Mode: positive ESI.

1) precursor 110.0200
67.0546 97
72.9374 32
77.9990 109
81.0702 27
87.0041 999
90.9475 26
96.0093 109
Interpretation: Unknown. RT = 5.8 min

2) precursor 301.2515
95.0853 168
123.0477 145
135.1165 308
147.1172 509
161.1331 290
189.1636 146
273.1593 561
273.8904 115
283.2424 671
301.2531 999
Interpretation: Composition C21H33O+; not identified further. Confidence 0.98. RT = 6.6 min.
Peaks: m/z 301.2531 precursor; m/z 283.2424 C21H31+ (loss of H2O); m/z 189.1636 C14H21+; m/z 161.1331 C12H17+; m/z 147.1172 C11H15+; m/z 135.1165 C10H15+; m/z 95.0853 C7H11+

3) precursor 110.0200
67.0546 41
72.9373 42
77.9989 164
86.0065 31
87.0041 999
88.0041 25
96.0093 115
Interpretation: Unknown. RT = 6.0 min

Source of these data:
Organism: Rattus
Instrument: Q Exactive
Preparation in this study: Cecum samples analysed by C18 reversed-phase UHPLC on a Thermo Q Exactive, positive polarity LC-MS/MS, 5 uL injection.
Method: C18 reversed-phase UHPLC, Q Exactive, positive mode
Material: cecum
Project: SEED - Rat Cecum
